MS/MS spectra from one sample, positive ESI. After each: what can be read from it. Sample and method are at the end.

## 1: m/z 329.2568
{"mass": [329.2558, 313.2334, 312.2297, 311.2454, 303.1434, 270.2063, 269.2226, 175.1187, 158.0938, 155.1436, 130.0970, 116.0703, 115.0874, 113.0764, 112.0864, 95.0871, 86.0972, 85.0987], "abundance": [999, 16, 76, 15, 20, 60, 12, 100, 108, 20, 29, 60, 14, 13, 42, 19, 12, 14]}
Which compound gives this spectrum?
C16H32N4O3, [M+H]+: C10:0 N-Acyl Arginine or an isomer (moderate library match). CCCCCCCCCC(=O)NC(CCCN=C(N)N)C(=O)O. Retention 3.0 min.
Assigned peaks: m/z 329.2558 precursor | m/z 312.2297 C16H30N3O3+ (NH3 lost) | m/z 311.2454 C16H31N4O2+ (H2O lost) | m/z 270.2063 C15H28NO3+ (CH5N3 lost) | m/z 269.2226 C15H29N2O2+ (CH4N2O lost) | m/z 175.1187 C6H15N4O2+ (C10H18O lost) | m/z 155.1436 C10H19O+ (C6H14N4O2 lost) | m/z 130.0970 C5H12N3O+ (C11H21NO2 lost) | m/z 116.0703 C5H10NO2+ | m/z 115.0874 C5H11N2O+ | m/z 112.0864 C5H10N3+ | m/z 95.0871 C7H11+

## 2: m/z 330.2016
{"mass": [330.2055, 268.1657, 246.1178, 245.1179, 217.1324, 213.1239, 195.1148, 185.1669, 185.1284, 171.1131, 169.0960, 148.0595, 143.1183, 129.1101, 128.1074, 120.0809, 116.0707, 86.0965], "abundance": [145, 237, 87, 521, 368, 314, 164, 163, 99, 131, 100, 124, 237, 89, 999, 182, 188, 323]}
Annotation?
C15H28N3O5+; most likely C15H27N3O5 as [M+H]+. No structure assigned. (p = 0.92). Retention 2.5 min.
Assigned peaks: m/z 330.2055 precursor | m/z 268.1657 C13H22N3O3+ (C2H6O2 lost) | m/z 217.1324 C13H17N2O+ (C2H11NO4 lost) | m/z 213.1239 C10H17N2O3+ (C5H11NO2 lost) | m/z 195.1148 C10H15N2O2+ (C5H13NO3 lost) | m/z 185.1284 C9H17N2O2+ (C6H11NO3 lost) | m/z 171.1131 C8H15N2O2+ (C7H13NO3 lost) | m/z 169.0960 C8H13N2O2+ (C7H15NO3 lost) | m/z 148.0595 C5H10NO4+ (C10H18N2O lost) | m/z 143.1183 C7H15N2O+ (C8H13NO4 lost) | m/z 128.1074 C7H14NO+ | m/z 120.0809 C8H10N+ | m/z 116.0707 C5H10NO2+ | m/z 86.0965 C5H12N+

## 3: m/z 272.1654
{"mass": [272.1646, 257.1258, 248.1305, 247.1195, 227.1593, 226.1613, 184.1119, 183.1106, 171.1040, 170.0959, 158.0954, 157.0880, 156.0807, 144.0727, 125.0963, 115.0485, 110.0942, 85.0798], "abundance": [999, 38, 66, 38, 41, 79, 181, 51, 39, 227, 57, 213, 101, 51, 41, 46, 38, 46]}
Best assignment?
C17H22NO2+; most likely C17H21NO2 as [M+H]+. No structure assigned. (p = 0.93). Retention 4.6 min.
Assigned peaks: m/z 272.1646 precursor | m/z 226.1613 C16H20N+ (CH2O2 lost) | m/z 184.1119 C13H14N+ (C4H8O2 lost) | m/z 170.0959 C12H12N+ (C5H10O2 lost) | m/z 158.0954 C11H12N+ (C6H10O2 lost) | m/z 156.0807 C11H10N+ (C6H12O2 lost) | m/z 125.0963 C8H13O+ (C9H9NO lost)

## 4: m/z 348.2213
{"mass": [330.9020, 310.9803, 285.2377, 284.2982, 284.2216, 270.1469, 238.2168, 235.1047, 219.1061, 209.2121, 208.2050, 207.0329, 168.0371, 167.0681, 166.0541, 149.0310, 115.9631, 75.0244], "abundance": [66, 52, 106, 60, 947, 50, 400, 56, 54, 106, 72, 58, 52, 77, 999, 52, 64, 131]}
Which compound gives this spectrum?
C17H34NO4S+; most likely C17H33NO4S as [M+H]+. No structure assigned. Class: Carboxylic acids and derivatives. (p = 0.92). Retention 3.9 min.
Assigned peaks: m/z 284.2216 C16H30NO3+ (CH4OS lost) | m/z 238.2168 C15H28NO+ (C2H6O3S lost) | m/z 219.1061 C10H19O3S+ (C7H15NO lost) | m/z 208.2050 C14H26N+ (C3H8O4S lost) | m/z 166.0541 C5H12NO3S+ (C12H22O lost)
Structure candidates for C17H33NO4S [M+H]+, most likely first: 2-(dodecanoylamino)-4-methylsulfinylbutanoic acid, CCCCCCCCCCCC(=O)NC(CCS(C)=O)C(=O)O (in silico) (15%) | not listed (85%)

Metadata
Study organism: Escherichia coli
Acquired on: maXis 4G
Study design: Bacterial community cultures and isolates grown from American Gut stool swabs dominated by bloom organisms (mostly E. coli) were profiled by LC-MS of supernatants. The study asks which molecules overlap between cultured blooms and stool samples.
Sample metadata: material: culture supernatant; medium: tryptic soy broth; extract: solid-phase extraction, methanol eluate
Data set: AMG Bloom Attack
Accession: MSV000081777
